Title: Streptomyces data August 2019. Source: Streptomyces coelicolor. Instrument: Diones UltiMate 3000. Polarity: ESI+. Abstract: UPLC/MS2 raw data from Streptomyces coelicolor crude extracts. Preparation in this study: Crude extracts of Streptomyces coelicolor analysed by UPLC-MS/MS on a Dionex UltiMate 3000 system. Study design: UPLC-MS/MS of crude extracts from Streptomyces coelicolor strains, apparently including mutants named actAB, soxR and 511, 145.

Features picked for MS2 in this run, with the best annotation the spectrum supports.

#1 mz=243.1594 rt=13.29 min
- major, over 30%: 109.101 [C8H13+]
- moderate, 5 to 30%: 207.137 [C13H19O2+ (2 H2O lost)]	116.071	225.148 [C13H21O3+ (H2O lost)]	243.157 [C13H23O4+ (precursor)]	67.055 [C5H7+]	69.071 [C5H9+]	127.039 [C6H7O3+]	157.085 [C8H13O3+ (C5H10O lost)]	144.102	86.097	83.050 [C5H7O+]	107.085 [C8H11+]	215.139	141.055 [C7H9O3+]	81.070 [C6H9+]	187.123
- minor, up to 5%: 100.076	169.086 [C9H13O3+ (C4H10O lost)]	70.066	72.081	83.086 [C6H11+]
What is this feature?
C13H23O4+; most likely C13H22O4 as [M+H]+. No structure assigned.

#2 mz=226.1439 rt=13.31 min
- major, over 30%: 208.132 [C12H18NO2+ (H2O lost)]	226.143 [C12H20NO3+ (precursor)]	138.091 [C8H12NO+ (C4H8O2 lost)]
- moderate, 5 to 30%: 71.050 [C4H7O+]	208.060
- minor, up to 5%: 166.086 [C9H12NO2+ (C3H8O lost)]	150.055	180.101	190.122	180.064	96.044
Annotation?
The ion is C12H20NO3+.

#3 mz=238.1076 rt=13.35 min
- major, over 30%: 238.106 [C12H16NO4+ (precursor)]
- moderate, 5 to 30%: 192.101 [C11H14NO2+ (CH2O2 lost)]	180.065 [C9H10NO3+ (C3H6O lost)]	220.096 [C12H14NO3+ (H2O lost)]
- minor, up to 5%: 148.075 [C9H10NO+ (C3H6O3 lost)]	154.086 [C8H12NO2+ (C4H4O2 lost)]	164.070 [C9H10NO2+ (C3H6O2 lost)]	174.090 [C11H12NO+ (CH2O2 + H2O lost)]	136.075 [C8H10NO+]	176.070 [C10H10NO2+ (C2H6O2 lost)]	85.029 [C4H5O2+]	162.054	202.086
What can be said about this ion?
The ion is C12H16NO4+.

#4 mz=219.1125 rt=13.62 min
- major, over 30%: 120.081 [C8H10N+ (C4H5NO2 lost)]
- moderate, 5 to 30%: 219.112 [C12H15N2O2+ (precursor)]	191.117 [C11H15N2O+ (CO lost)]	146.096 [C10H12N+ (C2H3NO2 lost)]	174.091 [C11H12NO+ (CH3NO lost)]
- minor, up to 5%: 160.076	159.091	72.045	177.102	107.049	128.058	91.055	128.107	201.102
What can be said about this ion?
The ion is C12H15N2O2+. Class: Carboxylic acids and derivatives.
Possible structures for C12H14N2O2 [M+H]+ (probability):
0.46 Cyclo(L-Phe-Ala), CC1NC(=O)C(Cc2ccccc2)NC1=O
0.54 not listed

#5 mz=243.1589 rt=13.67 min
- major, over 30%: 109.101 [C8H13+]
- moderate, 5 to 30%: 86.097	187.122	207.137 [C13H19O2+ (2 H2O lost)]	215.118	225.147 [C13H21O3+ (H2O lost)]	67.055 [C5H7+]	69.070 [C5H9+]	127.039 [C6H7O3+]	72.081	107.086 [C8H11+]	243.157 [C13H23O4+ (precursor)]	157.085 [C8H13O3+ (C5H10O lost)]	81.071 [C6H9+]	215.139	169.086 [C9H13O3+ (C4H10O lost)]	133.101 [C10H13+]
- minor, up to 5%: 141.054 [C7H9O3+]	95.086 [C7H11+]	127.112 [C8H15O+]	83.050 [C5H7O+]	189.128
Annotation?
C13H23O4+ fits the precursor and fragments; [M+H]+ of C13H22O4. Structure not assigned.

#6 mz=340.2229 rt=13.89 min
- major, over 30%: 70.066 [C4H8N+]	167.154 [C10H19N2+]	195.149 [C11H19N2O+]	153.138 [C9H17N2+]	223.144 [C12H19N2O2+]	181.133 [C10H17N2O+]	84.081 [C5H10N+]	243.170 [C12H23N2O3+ (C5H7NO lost)]
- moderate, 5 to 30%: 86.097 [C5H12N+]	98.097 [C6H12N+]	209.129 [C11H17N2O2+]	340.221 [C17H30N3O4+ (precursor)]	72.082 [C4H10N+]	187.107 [C8H15N2O3+]	78.986	72.991	66.947
Annotation?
C17H30N3O4+; most likely C17H29N3O4 as [M+H]+. No structure assigned.

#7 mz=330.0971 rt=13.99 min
- major, over 30%: 195.065 [C10H11O4+]	177.054 [C10H9O3+]
- moderate, 5 to 30%: 312.086 [C17H14NO5+ (H2O lost)]	149.059 [C9H9O2+]	94.029 [C5H4NO+]	263.054 [C13H11O6+ (C4H5N lost)]	244.096 [C14H14NO3+ (C3H2O3 lost)]	226.085 [C14H12NO2+]	222.091 [C15H12NO+]	294.076 [C17H12NO4+ (2 H2O lost)]
- minor, up to 5%: 252.065 [C15H10NO3+ (C2H6O3 lost)]	250.086	198.092	270.075	245.044	68.998	309.907	240.763	219.064	211.049	285.715	246.852
Which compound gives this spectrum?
C17H16NO6+; most likely C17H15NO6 as [M+H]+. No structure assigned.

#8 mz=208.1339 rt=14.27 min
- major, over 30%: 208.132 [C12H18NO2+ (precursor)]
- moderate, 5 to 30%: 136.075 [C8H10NO+ (C4H8O lost)]	173.079	162.091 [C10H12NO+ (C2H6O lost)]	190.122 [C12H16NO+ (H2O lost)]	135.068 [C8H9NO+•]	148.075 [C9H10NO+ (C3H8O lost)]	134.060 [C8H8NO+ (C4H10O lost)]	138.091 [C8H12NO+ (C4H6O lost)]	152.069
- minor, up to 5%: 164.074	164.107 [C10H14NO+ (C2H4O lost)]	161.070	149.107	184.969	143.996	71.050 [C4H7O+]	145.086	148.059	122.059	132.027	56.966
What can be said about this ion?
The ion is C12H18NO2+.

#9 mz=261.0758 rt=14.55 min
- major, over 30%: 243.064 [C14H11O4+ (H2O lost)]	219.064 [C12H11O4+ (C2H2O lost)]
- moderate, 5 to 30%: 215.069 [C13H11O3+ (CH2O2 lost)]	191.070 [C11H11O3+ (C3H2O2 lost)]	201.055 [C12H9O3+ (C2H4O2 lost)]	109.101	261.076 [C14H13O5+ (precursor)]
- minor, up to 5%: 145.064	199.977	250.267	173.797	72.081	113.030
Annotation?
C14H13O5+; most likely C14H12O5 as [M+H]+. No structure assigned.
Possible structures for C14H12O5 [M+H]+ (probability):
0.12 O=C1CC(O)Cc2cc3cc(O)cc(O)c3c(O)c21 (in silico)
0.04 CC(=O)c1c(O)cccc1Cc1cc(O)cc(=O)o1 (in silico)
0.84 not listed

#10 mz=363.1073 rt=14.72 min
- major, over 30%: 219.064 [C12H11O4+]	201.054 [C12H9O3+]
- moderate, 5 to 30%: 127.039 [C6H7O3+]	216.089	285.039 [C15H9O6+ (C3H10O2 lost)]	345.097 [C18H17O7+ (H2O lost)]	195.066 [C10H11O4+]	219.029 [C11H7O5+]	175.075 [C11H11O2+]	327.085 [C18H15O6+ (2 H2O lost)]	201.018	109.054	101.102
Which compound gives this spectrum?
Tentative composition C18H19O8+.

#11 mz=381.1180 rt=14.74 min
- major, over 30%: 219.064 [C12H11O4+]	201.054 [C12H9O3+]
- moderate, 5 to 30%: 299.090 [C17H15O5+ (CH6O4 lost)]	175.075 [C11H11O2+]	345.095 [C18H17O7+ (2 H2O lost)]	317.101 [C17H17O6+ (CH2O2 + H2O lost)]	193.086 [C11H13O3+]	327.086 [C18H15O6+ (3 H2O lost)]
- minor, up to 5%: 281.080 [C17H13O4+]	237.757	374.676	221.257	99.002	140.954	125.023
What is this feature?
Tentative composition C18H21O9+.

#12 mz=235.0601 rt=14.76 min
- major, over 30%: 123.044 [C7H7O2+]	235.059 [C12H11O5+ (precursor)]
- moderate, 5 to 30%: 193.049 [C10H9O4+ (C2H2O lost)]	151.038 [C8H7O3+ (C4H4O2 lost)]	169.049 [C8H9O4+ (C4H2O lost)]
- minor, up to 5%: 111.008 [C5H3O3+]	125.060	217.085	217.049	189.090	68.998	189.054	147.044	167.070	149.059
Best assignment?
C12H11O5+; most likely C12H10O5 as [M+H]+. No structure assigned.
Possible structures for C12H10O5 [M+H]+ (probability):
0.34 6-[(3,5-dihydroxyphenyl)methyl]-4-hydroxypyran-2-one, O=c1cc(O)cc(Cc2cc(O)cc(O)c2)o1
0.17 6-(2,4-dihydroxy-6-methylphenyl)-4-hydroxypyran-2-one, Cc1cc(O)cc(O)c1-c1cc(O)cc(=O)o1
0.15 Phloroglucide, Oc1cc(O)cc(-c2c(O)cc(O)cc2O)c1
0.34 not listed

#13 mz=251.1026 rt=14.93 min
- major, over 30%: 146.060 [C9H8NO+]	174.055 [C10H8NO2+ (C2H7NO2 lost)]	88.040 [C3H6NO2+]	94.065 [C6H8N+ (*c1ccccc1N)]	192.065 [C10H10NO3+ (*C(CC(=O)c1ccccc1N)C(=O)O)]	158.044 [C6H8NO4+ (*C(=O)CC(NC(C)=O)C(=O)O)]	130.050 [C5H8NO3+ (*CC(NC(C)=O)C(=O)O)]
- moderate, 5 to 30%: 120.044 [C7H6NO+ (*C(=O)c1ccccc1N)]	70.029 [C3H4NO+]	150.054 [C8H8NO2+]	60.045 [C2H6NO+]	207.064	209.091 [C10H13N2O3+ (C2H2O lost)]	163.086 [C9H11N2O+ (C3H4O3 lost)]	136.076 [C8H10NO+ (*CC(=O)c1ccccc1N)]	233.081
- minor, up to 5%: 164.070 [C9H10NO2+ (C3H5NO2 lost)]	191.083	116.034 [C4H6NO3+ (*C(NC(C)=O)C(=O)O)]	99.008 [C4H3O3+]	196.878	175.201
Which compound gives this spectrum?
C12H14N2O4, [M+H]+, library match (level 2). SMILES CC(=O)NC(CC(=O)c1ccccc1N)C(=O)O

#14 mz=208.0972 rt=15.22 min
- major, over 30%: 120.081 [C8H10N+ phenylalanine immonium]	166.086 [C9H12NO2+ (C2H2O lost)]
- moderate, 5 to 30%: 162.091 [C10H12NO+ (CH2O2 lost)]
- minor, up to 5%: 173.079	149.059 [C9H9O2+ (*C(Cc1ccccc1)C(=O)O)]	131.049 [C9H7O+ (C2H7NO2 lost)]
What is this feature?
Level 2: N-acetylphenylalanine | C11H13NO3 | [M+H]+ | CC(=O)NC(Cc1ccccc1)C(=O)O

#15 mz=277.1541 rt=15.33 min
- major, over 30%: 136.075 [C8H10NO+]	86.097 [C5H12N+]
- moderate, 5 to 30%: 277.154 [C15H21N2O3+ (precursor)]	107.049 [C7H7O+]	171.112 [C8H15N2O2+]	249.159 [C14H21N2O2+ (CO lost)]	204.138	232.132 [C14H18NO2+ (CH3NO lost)]
- minor, up to 5%: 114.091	259.059	147.044	126.091	121.065	231.066	217.049	241.086
What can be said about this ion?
Putatively Cyclo(Tyr-Leu) (C15H20N2O3, [M+H]+): CC(C)CC1NC(=O)C(Cc2ccc(O)cc2)NC1=O Stereochemistry is not determined.

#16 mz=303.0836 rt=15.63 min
- major, over 30%: 303.083 [C14H16NaO6+ (precursor)]	285.072 [C14H14NaO5+ (H2O lost)]
- moderate, 5 to 30%: 241.083 [C13H14NaO3+ (CH2O3 lost)]	215.067 [C11H12NaO3+ (C3H4O3 lost)]	223.072 [C13H12NaO2+ (CH4O4 lost)]	190.031	111.005 [C3H4NaO3+]	267.062
- minor, up to 5%: 197.057 [C11H10NaO2+]	243.062 [C12H12NaO4+ (C2H4O2 lost)]	301.037	144.102	145.973	140.858	95.127	146.966	115.989	198.872	228.129	219.768
Identity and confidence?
C14H16NaO6+; most likely C14H16O6 as [M+Na]+. No structure assigned.

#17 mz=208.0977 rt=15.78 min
- major, over 30%: 120.081 [C8H10N+ phenylalanine immonium]	166.086 [C9H12NO2+ (C2H2O lost)]
- moderate, 5 to 30%: 162.091 [C10H12NO+ (CH2O2 lost)]
- minor, up to 5%: 149.059 [C9H9O2+ (*C(Cc1ccccc1)C(=O)O)]	131.049 [C9H7O+ (C2H7NO2 lost)]
What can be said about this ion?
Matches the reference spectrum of N-acetylphenylalanine. Formula C11H13NO3, ion [M+H]+, structure CC(=O)NC(Cc1ccccc1)C(=O)O.

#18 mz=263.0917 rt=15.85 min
- major, over 30%: 263.090 [C14H15O5+ (precursor)]
- moderate, 5 to 30%: 83.050 [C5H7O+]	203.091	203.070 [C12H11O3+ (C2H4O2 lost)]	161.059 [C10H9O2+]	245.079 [C14H13O4+ (H2O lost)]	113.060 [C6H9O2+]	175.075 [C11H11O2+ (C3H4O3 lost)]
- minor, up to 5%: 127.039 [C6H7O3+]	245.043	227.069 [C14H11O3+ (2 H2O lost)]	245.102	221.080 [C12H13O4+ (C2H2O lost)]	161.081	92.922	200.069	224.001	55.055
Annotation?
C14H15O5+; most likely C14H14O5 as [M+H]+. No structure assigned.

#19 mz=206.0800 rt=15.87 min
- major, over 30%: 160.075 [C10H10NO+ (CH2O2 lost)]	188.070 [C11H10NO2+ (H2O lost)]	206.080 [C11H12NO3+ (precursor)]	118.065 [C8H8N+ (*c1c[nH]c2ccccc12)]	130.065 [C9H8N+ indolylmethyl (quinolinium)]	146.060 [C9H8NO+ (C2H4O2 lost)]
- moderate, 5 to 30%: 170.059 [C11H8NO+ (2 H2O lost)]	132.080 [C9H10N+ (*Cc1c[nH]c2ccccc12)]	164.070	144.080 [C10H10N+ (CH2O3 lost)]	136.075
- minor, up to 5%: 131.073	142.122
Which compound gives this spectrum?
Neutral formula C11H11NO3 ([M+H]+); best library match Indolelactic acid, SMILES OC(=O)C(O)Cc1c[nH]c2ccccc12.

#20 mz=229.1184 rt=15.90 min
- major, over 30%: 183.112 [C9H15N2O2+ (CH2O2 lost)]	86.097 [C5H12N+]	98.024 [C4H4NO2+]
- moderate, 5 to 30%: 115.050 [C4H7N2O2+]	127.050 [C5H7N2O2+]	166.086 [C9H12NO2+ (CH5NO2 lost)]	69.071 [C5H9+]
- minor, up to 5%: 132.102 [C6H14NO2+ (C4H3NO2 lost)]	70.029	113.060	84.045	84.081
What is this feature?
C10H17N2O4+; most likely C10H16N2O4 as [M+H]+. No structure assigned. Class: Carboxylic acids and derivatives.
Possible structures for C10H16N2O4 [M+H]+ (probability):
0.16 CC(C)CC(NC(=O)C=CC(N)=O)C(=O)O (in silico)
0.05 CCC(C)C(NC(=O)C=CC(N)=O)C(=O)O (in silico)
0.79 not listed
